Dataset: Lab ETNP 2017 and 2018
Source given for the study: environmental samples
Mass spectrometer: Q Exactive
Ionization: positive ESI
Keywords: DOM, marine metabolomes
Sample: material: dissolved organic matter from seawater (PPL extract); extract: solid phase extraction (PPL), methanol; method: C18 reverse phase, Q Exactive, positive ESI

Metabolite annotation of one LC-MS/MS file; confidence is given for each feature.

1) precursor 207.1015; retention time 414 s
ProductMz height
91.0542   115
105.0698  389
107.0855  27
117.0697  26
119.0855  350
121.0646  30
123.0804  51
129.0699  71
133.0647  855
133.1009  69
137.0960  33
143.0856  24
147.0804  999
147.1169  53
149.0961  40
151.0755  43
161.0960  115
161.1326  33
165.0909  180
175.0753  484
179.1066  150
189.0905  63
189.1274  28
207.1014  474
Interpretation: Ion formula C12H15O3+; adduct and structure open. (p = 1.00).
Peak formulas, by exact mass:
91.0542 C7H7+
105.0698 C8H9+
119.0855 C9H11+ (C3H4O3 lost)
123.0804 C8H11O+ (C4H4O2 lost)
129.0699 C10H9+ (C2H6O3 lost)
133.0647 C9H9O+ (C3H6O2 lost)
133.1009 C10H13+ (C2H2O3 lost)
147.0804 C10H11O+ (C2H4O2 lost)
151.0755 C9H11O2+ (C3H4O lost)
161.0960 C11H13O+ (CH2O2 lost)
165.0909 C10H13O2+ (C2H2O lost)
175.0753 C11H11O2+ (CH4O lost)
179.1066 C11H15O2+ (CO lost)
189.0905 C12H13O2+ (H2O lost)
207.1014 precursor

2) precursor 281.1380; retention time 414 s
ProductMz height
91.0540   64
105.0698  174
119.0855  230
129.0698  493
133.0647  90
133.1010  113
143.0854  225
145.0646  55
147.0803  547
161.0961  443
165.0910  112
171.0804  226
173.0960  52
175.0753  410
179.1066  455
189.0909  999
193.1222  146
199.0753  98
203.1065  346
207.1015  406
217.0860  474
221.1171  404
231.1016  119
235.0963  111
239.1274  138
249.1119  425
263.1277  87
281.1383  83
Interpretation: Ion formula C15H21O5+; adduct and structure open. (p = 1.00).
Peak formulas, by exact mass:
91.0540 C7H7+
105.0698 C8H9+
119.0855 C9H11+
129.0698 C10H9+
133.0647 C9H9O+
133.1010 C10H13+
143.0854 C11H11+
145.0646 C10H9O+
147.0803 C10H11O+
161.0961 C11H13O+
165.0910 C10H13O2+
171.0804 C12H11O+
173.0960 C12H13O+
175.0753 C11H11O2+
179.1066 C11H15O2+
189.0909 C12H13O2+ (C3H8O3 lost)
193.1222 C12H17O2+ (C3H4O3 lost)
199.0753 C13H11O2+ (C2H10O3 lost)
203.1065 C13H15O2+ (C2H6O3 lost)
207.1015 C12H15O3+ (C3H6O2 lost)
217.0860 C13H13O3+ (C2H8O2 lost)
221.1171 C13H17O3+ (C2H4O2 lost)
231.1016 C14H15O3+ (CH6O2 lost)
235.0963 C13H15O4+ (C2H6O lost)
239.1274 C13H19O4+ (C2H2O lost)
249.1119 C14H17O4+ (CH4O lost)
263.1277 C15H19O4+ (H2O lost)
281.1383 precursor

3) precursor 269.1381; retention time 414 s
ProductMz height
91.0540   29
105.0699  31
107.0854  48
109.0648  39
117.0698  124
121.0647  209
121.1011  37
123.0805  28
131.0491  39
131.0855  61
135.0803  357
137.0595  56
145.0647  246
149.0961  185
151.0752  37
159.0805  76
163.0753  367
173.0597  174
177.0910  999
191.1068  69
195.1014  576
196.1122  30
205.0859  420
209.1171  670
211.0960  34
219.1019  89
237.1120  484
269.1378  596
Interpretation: Ion formula C14H21O5+; adduct and structure open. (p = 1.00).
Peak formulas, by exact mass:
107.0854 C8H11+
117.0698 C9H9+
121.0647 C8H9O+
131.0855 C10H11+
135.0803 C9H11O+
137.0595 C8H9O2+
145.0647 C10H9O+
149.0961 C10H13O+
159.0805 C11H11O+
163.0753 C10H11O2+
173.0597 C11H9O2+ (C3H12O3 lost)
177.0910 C11H13O2+ (C3H8O3 lost)
191.1068 C12H15O2+ (C2H6O3 lost)
195.1014 C11H15O3+ (C3H6O2 lost)
205.0859 C12H13O3+ (C2H8O2 lost)
209.1171 C12H17O3+ (C2H4O2 lost)
219.1019 C13H15O3+ (CH6O2 lost)
237.1120 C13H17O4+ (CH4O lost)
269.1378 precursor

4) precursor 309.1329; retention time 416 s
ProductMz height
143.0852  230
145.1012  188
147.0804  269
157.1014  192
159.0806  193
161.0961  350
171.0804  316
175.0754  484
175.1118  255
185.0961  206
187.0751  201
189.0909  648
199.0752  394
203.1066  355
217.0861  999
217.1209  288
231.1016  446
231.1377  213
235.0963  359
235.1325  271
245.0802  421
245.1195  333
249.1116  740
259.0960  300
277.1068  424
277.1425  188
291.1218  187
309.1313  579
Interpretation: Ion formula C16H21O6+; adduct and structure open. May be an in-source fragment. (p = 1.00).
Peak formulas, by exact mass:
143.0852 C11H11+
145.1012 C11H13+
147.0804 C10H11O+
157.1014 C12H13+
159.0806 C11H11O+
161.0961 C11H13O+
171.0804 C12H11O+
175.0754 C11H11O2+
175.1118 C12H15O+
185.0961 C13H13O+
187.0751 C12H11O2+
189.0909 C12H13O2+
199.0752 C13H11O2+
203.1066 C13H15O2+
217.0861 C13H13O3+ (C3H8O3 lost)
231.1016 C14H15O3+ (C2H6O3 lost)
231.1377 C15H19O2+ (CH2O4 lost)
235.0963 C13H15O4+ (C3H6O2 lost)
235.1325 C14H19O3+ (C2H2O3 lost)
245.0802 C14H13O4+ (C2H8O2 lost)
249.1116 C14H17O4+ (C2H4O2 lost)
259.0960 C15H15O4+ (CH6O2 lost)
277.1068 C15H17O5+ (CH4O lost)
291.1218 C16H19O5+ (H2O lost)
309.1313 precursor

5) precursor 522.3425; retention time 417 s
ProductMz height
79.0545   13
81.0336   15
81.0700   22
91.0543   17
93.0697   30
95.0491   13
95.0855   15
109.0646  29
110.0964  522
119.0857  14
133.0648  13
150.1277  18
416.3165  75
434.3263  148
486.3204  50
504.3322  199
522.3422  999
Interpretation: Ion formula C29H48NO7+; adduct and structure open. (p = 0.99).
Peak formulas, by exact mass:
81.0700 C6H9+
93.0697 C7H9+
109.0646 C7H9O+
110.0964 C7H12N+
416.3165 C26H42NO3+
434.3263 C26H44NO4+ (C3H4O3 lost)
486.3204 C29H44NO5+ (2 H2O lost)
504.3322 C29H46NO6+ (H2O lost)
522.3422 precursor

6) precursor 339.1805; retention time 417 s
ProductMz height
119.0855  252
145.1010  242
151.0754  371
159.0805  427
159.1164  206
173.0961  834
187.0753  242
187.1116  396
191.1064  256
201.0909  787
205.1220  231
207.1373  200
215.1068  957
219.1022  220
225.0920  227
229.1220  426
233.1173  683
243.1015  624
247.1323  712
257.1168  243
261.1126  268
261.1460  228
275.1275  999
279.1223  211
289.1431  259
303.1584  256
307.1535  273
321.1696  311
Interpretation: Ion formula C18H27O6+; adduct and structure open. (p = 0.99).
Peak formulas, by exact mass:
119.0855 C9H11+
145.1010 C11H13+
151.0754 C9H11O2+
159.0805 C11H11O+
159.1164 C12H15+
173.0961 C12H13O+
187.1116 C13H15O+
191.1064 C12H15O2+
205.1220 C13H17O2+
207.1373 C13H19O2+
219.1022 C13H15O3+
229.1220 C15H17O2+
233.1173 C14H17O3+
243.1015 C15H15O3+ (C3H12O3 lost)
247.1323 C15H19O3+ (C3H8O3 lost)
257.1168 C16H17O3+ (C2H10O3 lost)
261.1126 C15H17O4+ (C3H10O2 lost)
275.1275 C16H19O4+ (C2H8O2 lost)
279.1223 C15H19O5+ (C3H8O lost)
289.1431 C17H21O4+ (CH6O2 lost)
303.1584 C18H23O4+ (2 H2O lost)
307.1535 C17H23O5+ (CH4O lost)
321.1696 C18H25O5+ (H2O lost)

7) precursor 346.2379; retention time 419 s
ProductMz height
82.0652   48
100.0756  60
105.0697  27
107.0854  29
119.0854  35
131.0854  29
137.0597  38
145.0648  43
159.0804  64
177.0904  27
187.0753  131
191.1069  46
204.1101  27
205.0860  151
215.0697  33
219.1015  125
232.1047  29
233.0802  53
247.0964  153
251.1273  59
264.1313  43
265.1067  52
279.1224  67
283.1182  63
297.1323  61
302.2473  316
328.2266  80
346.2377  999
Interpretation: Ion formula C21H32NO3+; adduct and structure open. (p = 0.96).
Structure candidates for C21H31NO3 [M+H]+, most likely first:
CC12CCC3C(CC4(O)C5CCN4CCC35C)C1CC1OC(=O)CC12, p=13%
Samandaridine, CC12CCC3C(CCC4CC5NCC(O5)C43C)C1CC1OC(=O)CC12, p=6%
none of these, p=81%
Peak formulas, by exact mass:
82.0652 C5H8N+
100.0756 C5H10NO+
105.0697 C8H9+
107.0854 C8H11+
119.0854 C9H11+
131.0854 C10H11+
137.0597 C8H9O2+
145.0648 C10H9O+
159.0804 C11H11O+
177.0904 C11H13O2+
187.0753 C12H11O2+
191.1069 C12H15O2+
205.0860 C12H13O3+
219.1015 C13H15O3+
302.2473 C20H32NO+ (CO2 lost)
328.2266 C21H30NO2+ (H2O lost)
346.2377 precursor

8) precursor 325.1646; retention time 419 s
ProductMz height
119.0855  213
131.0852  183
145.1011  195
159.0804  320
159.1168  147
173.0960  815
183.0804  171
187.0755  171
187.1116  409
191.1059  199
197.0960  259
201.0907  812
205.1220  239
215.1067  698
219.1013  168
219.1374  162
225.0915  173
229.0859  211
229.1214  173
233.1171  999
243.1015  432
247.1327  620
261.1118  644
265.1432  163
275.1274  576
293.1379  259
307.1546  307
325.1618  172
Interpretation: Ion formula C17H25O6+; adduct and structure open. (p = 1.00).
Peak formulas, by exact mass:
119.0855 C9H11+
131.0852 C10H11+
145.1011 C11H13+
159.0804 C11H11O+
159.1168 C12H15+
173.0960 C12H13O+
187.1116 C13H15O+
191.1059 C12H15O2+
197.0960 C14H13O+
205.1220 C13H17O2+
215.1067 C14H15O2+
219.1013 C13H15O3+
219.1374 C14H19O2+
225.0915 C15H13O2+
229.0859 C14H13O3+ (C3H12O3 lost)
229.1214 C15H17O2+ (C2H8O4 lost)
233.1171 C14H17O3+ (C3H8O3 lost)
243.1015 C15H15O3+ (C2H10O3 lost)
247.1327 C15H19O3+ (C2H6O3 lost)
261.1118 C15H17O4+ (C2H8O2 lost)
265.1432 C15H21O4+ (C2H4O2 lost)
275.1274 C16H19O4+ (CH6O2 lost)
293.1379 C16H21O5+ (CH4O lost)
307.1546 C17H23O5+ (H2O lost)
325.1618 precursor

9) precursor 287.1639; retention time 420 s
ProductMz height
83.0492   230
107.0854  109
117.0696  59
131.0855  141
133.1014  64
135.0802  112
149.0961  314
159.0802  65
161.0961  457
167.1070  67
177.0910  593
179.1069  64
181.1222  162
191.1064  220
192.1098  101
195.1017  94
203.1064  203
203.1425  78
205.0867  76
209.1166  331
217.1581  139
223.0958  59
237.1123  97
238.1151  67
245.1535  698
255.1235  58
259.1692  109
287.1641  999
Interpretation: Ion formula C18H23O3+; adduct and structure open. (p = 0.99).
Peak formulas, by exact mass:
83.0492 C5H7O+
107.0854 C8H11+
117.0696 C9H9+
131.0855 C10H11+
133.1014 C10H13+
135.0802 C9H11O+
149.0961 C10H13O+
159.0802 C11H11O+
161.0961 C11H13O+
167.1070 C10H15O2+
177.0910 C11H13O2+
179.1069 C11H15O2+
181.1222 C11H17O2+
191.1064 C12H15O2+ (C6H8O lost)
195.1017 C11H15O3+ (C7H8 lost)
203.1064 C13H15O2+ (C5H8O lost)
203.1425 C14H19O+ (C4H4O2 lost)
205.0867 C12H13O3+ (C6H10 lost)
209.1166 C12H17O3+ (C6H6 lost)
217.1581 C15H21O+ (C3H2O2 lost)
245.1535 C16H21O2+ (C2H2O lost)
259.1692 C17H23O2+ (CO lost)
287.1641 precursor

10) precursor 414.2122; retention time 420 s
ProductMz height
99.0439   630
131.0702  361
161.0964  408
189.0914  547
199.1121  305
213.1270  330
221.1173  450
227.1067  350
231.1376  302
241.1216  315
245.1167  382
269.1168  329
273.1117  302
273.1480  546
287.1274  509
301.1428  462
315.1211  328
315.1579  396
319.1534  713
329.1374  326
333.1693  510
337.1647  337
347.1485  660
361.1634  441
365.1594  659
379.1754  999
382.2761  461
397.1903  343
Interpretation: Likely formula C20H28O8 ([M+NH4]+, ion C20H32NO8+). (p = 0.95).
Peak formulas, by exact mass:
99.0439 C5H7O2+
131.0702 C6H11O3+
161.0964 C11H13O+
189.0914 C12H13O2+
199.1121 C14H15O+
213.1270 C15H17O+
221.1173 C13H17O3+
227.1067 C15H15O2+
231.1376 C15H19O2+
269.1168 C17H17O3+
273.1480 C17H21O3+
287.1274 C17H19O4+
301.1428 C18H21O4+
315.1579 C19H23O4+ (CH9NO4 lost)
319.1534 C18H23O5+ (C2H9NO3 lost)
329.1374 C19H21O5+ (CH11NO3 lost)
333.1693 C19H25O5+ (CH7NO3 lost)
337.1647 C18H25O6+ (C2H7NO2 lost)
347.1485 C19H23O6+ (CH9NO2 lost)
361.1634 C20H25O6+ (2 H2O + NH3 lost)
365.1594 C19H25O7+ (CH7NO lost)
379.1754 C20H27O7+ (H2O + NH3 lost)

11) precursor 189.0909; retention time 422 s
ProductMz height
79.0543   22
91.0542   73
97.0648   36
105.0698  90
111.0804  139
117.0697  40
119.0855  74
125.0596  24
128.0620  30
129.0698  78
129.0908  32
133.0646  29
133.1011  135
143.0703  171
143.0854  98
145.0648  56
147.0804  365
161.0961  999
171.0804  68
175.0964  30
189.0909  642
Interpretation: Ion formula C12H13O2+; adduct and structure open. (p = 1.00).
Peak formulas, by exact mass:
91.0542 C7H7+ (C5H6O2 lost)
105.0698 C8H9+ (C4H4O2 lost)
117.0697 C9H9+ (C3H4O2 lost)
119.0855 C9H11+ (C3H2O2 lost)
129.0698 C10H9+ (C2H4O2 lost)
133.1011 C10H13+ (C2O2 lost)
143.0854 C11H11+ (CH2O2 lost)
145.0648 C10H9O+ (C2H4O lost)
147.0804 C10H11O+ (C2H2O lost)
161.0961 C11H13O+ (CO lost)
171.0804 C12H11O+ (H2O lost)
189.0909 precursor

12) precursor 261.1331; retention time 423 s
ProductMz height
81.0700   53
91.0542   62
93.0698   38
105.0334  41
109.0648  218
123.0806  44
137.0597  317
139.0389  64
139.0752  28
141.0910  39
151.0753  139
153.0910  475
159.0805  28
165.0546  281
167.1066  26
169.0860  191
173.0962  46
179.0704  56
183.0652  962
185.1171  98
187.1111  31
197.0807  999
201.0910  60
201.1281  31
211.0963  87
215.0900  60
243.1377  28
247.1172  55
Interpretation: Likely formula C12H20O6 ([M+H]+, ion C12H21O6+). (p = 0.98).
Peak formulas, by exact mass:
81.0700 C6H9+
91.0542 C7H7+
105.0334 C7H5O+
109.0648 C7H9O+
123.0806 C8H11O+
137.0597 C8H9O2+
139.0389 C7H7O3+
151.0753 C9H11O2+
153.0910 C9H13O2+
165.0546 C9H9O3+ (C3H12O3 lost)
169.0860 C9H13O3+ (C3H8O3 lost)
179.0704 C10H11O3+ (C2H10O3 lost)
183.0652 C9H11O4+ (C3H10O2 lost)
185.1171 C10H17O3+ (C2H4O3 lost)
197.0807 C10H13O4+ (C2H8O2 lost)
211.0963 C11H15O4+ (CH6O2 lost)
247.1172 C11H19O6+ (CH2 lost)

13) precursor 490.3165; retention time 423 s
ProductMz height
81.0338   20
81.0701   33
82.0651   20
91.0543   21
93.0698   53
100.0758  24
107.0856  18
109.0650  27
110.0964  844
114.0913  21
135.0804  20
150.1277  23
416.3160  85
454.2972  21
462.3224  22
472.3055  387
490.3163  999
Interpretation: Ion formula C28H44NO6+; adduct and structure open. (p = 1.00).
Peak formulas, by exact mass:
93.0698 C7H9+
110.0964 C7H12N+
416.3160 C26H42NO3+ (C2H2O3 lost)
472.3055 C28H42NO5+ (H2O lost)
490.3163 precursor

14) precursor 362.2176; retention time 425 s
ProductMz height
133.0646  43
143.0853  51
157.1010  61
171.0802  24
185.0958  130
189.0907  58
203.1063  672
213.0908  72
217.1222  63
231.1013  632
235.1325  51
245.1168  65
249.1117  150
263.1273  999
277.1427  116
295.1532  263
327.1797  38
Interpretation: Likely formula C17H28O7 ([M+NH4]+, ion C17H32NO7+). (p = 0.97).
Peak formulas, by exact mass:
133.0646 C9H9O+
143.0853 C11H11+
157.1010 C12H13+
185.0958 C13H13O+
189.0907 C12H13O2+
217.1222 C14H17O2+
231.1013 C14H15O3+
235.1325 C14H19O3+
245.1168 C15H17O3+
249.1117 C14H17O4+
263.1273 C15H19O4+ (C2H13NO3 lost)
277.1427 C16H21O4+ (CH11NO3 lost)
295.1532 C16H23O5+ (CH9NO2 lost)

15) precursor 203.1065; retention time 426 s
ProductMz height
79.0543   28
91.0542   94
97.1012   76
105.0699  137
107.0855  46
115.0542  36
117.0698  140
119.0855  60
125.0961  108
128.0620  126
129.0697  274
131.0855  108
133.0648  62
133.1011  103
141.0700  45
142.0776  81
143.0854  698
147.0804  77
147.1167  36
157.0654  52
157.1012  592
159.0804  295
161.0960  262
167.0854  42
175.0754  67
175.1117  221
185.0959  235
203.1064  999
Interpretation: Ion formula C13H15O2+; adduct and structure open. (p = 1.00).
Peak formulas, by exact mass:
91.0542 C7H7+
105.0699 C8H9+ (C5H6O2 lost)
107.0855 C8H11+ (C5H4O2 lost)
115.0542 C9H7+ (C4H8O2 lost)
117.0698 C9H9+ (C4H6O2 lost)
119.0855 C9H11+ (C4H4O2 lost)
128.0620 C10H8+•
129.0697 C10H9+ (C3H6O2 lost)
131.0855 C10H11+ (C3H4O2 lost)
133.0648 C9H9O+ (C4H6O lost)
133.1011 C10H13+ (C3H2O2 lost)
141.0700 C11H9+ (C2H6O2 lost)
142.0776 C11H10+•
143.0854 C11H11+ (C2H4O2 lost)
147.0804 C10H11O+ (C3H4O lost)
147.1167 C11H15+ (C2O2 lost)
157.0654 C11H9O+ (C2H6O lost)
157.1012 C12H13+ (CH2O2 lost)
159.0804 C11H11O+ (C2H4O lost)
161.0960 C11H13O+ (C2H2O lost)
167.0854 C13H11+ (2 H2O lost)
175.0754 C11H11O2+ (C2H4 lost)
175.1117 C12H15O+ (CO lost)
185.0959 C13H13O+ (H2O lost)
203.1064 precursor

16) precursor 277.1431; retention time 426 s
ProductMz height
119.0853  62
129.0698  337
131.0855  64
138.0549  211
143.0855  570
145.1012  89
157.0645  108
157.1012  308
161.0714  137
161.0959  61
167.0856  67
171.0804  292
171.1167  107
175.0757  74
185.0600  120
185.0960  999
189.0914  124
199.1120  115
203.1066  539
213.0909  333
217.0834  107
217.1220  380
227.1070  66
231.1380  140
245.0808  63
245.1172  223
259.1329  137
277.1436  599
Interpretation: Ion formula C16H21O4+; adduct and structure open. (p = 1.00).
Peak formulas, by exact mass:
119.0853 C9H11+
129.0698 C10H9+
131.0855 C10H11+
143.0855 C11H11+
145.1012 C11H13+
157.0645 C11H9O+
157.1012 C12H13+
161.0959 C11H13O+
167.0856 C13H11+
171.0804 C12H11O+
171.1167 C13H15+
175.0757 C11H11O2+
185.0960 C13H13O+ (C3H8O3 lost)
189.0914 C12H13O2+ (C4H8O2 lost)
199.1120 C14H15O+ (C2H6O3 lost)
203.1066 C13H15O2+ (C3H6O2 lost)
213.0909 C14H13O2+ (C2H8O2 lost)
217.1220 C14H17O2+ (C2H4O2 lost)
227.1070 C15H15O2+ (CH6O2 lost)
231.1380 C15H19O2+ (CH2O2 lost)
245.1172 C15H17O3+ (CH4O lost)
259.1329 C16H19O3+ (H2O lost)
277.1436 precursor

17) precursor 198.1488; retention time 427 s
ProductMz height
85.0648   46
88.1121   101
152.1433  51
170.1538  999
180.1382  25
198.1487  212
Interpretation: Ion formula C11H20NO2+; adduct and structure open. May be an in-source fragment. (p = 1.00).
Peak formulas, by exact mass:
85.0648 C5H9O+
88.1121 C5H14N+
152.1433 C10H18N+ (CH2O2 lost)
170.1538 C10H20NO+ (CO lost)
198.1487 precursor

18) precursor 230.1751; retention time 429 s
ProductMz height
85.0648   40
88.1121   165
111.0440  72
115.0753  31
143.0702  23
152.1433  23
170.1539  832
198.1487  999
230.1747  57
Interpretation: Likely formula C12H23NO3 ([M+H]+, ion C12H24NO3+). Class: Fatty Acyls. (p = 1.00).
Peak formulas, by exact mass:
88.1121 C5H14N+
111.0440 C6H7O2+
170.1539 C10H20NO+ (C2H4O2 lost)
198.1487 C11H20NO2+ (CH4O lost)
230.1747 precursor

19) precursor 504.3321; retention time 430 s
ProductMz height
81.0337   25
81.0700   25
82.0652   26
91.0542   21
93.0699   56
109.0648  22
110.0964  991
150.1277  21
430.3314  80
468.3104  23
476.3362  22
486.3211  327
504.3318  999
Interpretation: Ion formula C29H46NO6+; adduct and structure open. (p = 0.99).
Peak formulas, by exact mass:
93.0699 C7H9+
110.0964 C7H12N+
430.3314 C27H44NO3+ (C2H2O3 lost)
486.3211 C29H44NO5+ (H2O lost)
504.3318 precursor

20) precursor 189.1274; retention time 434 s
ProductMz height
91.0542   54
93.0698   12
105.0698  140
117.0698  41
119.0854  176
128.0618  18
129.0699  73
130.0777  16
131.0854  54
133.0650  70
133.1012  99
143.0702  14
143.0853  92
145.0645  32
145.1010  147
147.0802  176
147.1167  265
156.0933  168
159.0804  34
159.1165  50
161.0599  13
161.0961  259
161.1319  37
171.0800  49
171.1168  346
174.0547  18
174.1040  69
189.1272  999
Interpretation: Ion formula C13H17O+; adduct and structure open. (p = 1.00).
Peak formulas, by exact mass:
91.0542 C7H7+ (C6H10O lost)
105.0698 C8H9+ (C5H8O lost)
117.0698 C9H9+ (C4H8O lost)
119.0854 C9H11+ (C4H6O lost)
129.0699 C10H9+ (C3H8O lost)
131.0854 C10H11+ (C3H6O lost)
133.0650 C9H9O+ (C4H8 lost)
133.1012 C10H13+ (C3H4O lost)
143.0853 C11H11+ (C2H6O lost)
145.0645 C10H9O+ (C3H8 lost)
145.1010 C11H13+ (C2H4O lost)
147.0802 C10H11O+ (C3H6 lost)
147.1167 C11H15+ (C2H2O lost)
156.0933 C12H12+•
159.0804 C11H11O+ (C2H6 lost)
159.1165 C12H15+ (CH2O lost)
161.0961 C11H13O+ (C2H4 lost)
161.1319 C12H17+ (CO lost)
171.1168 C13H15+ (H2O lost)
174.1040 C12H14O+•
189.1272 precursor
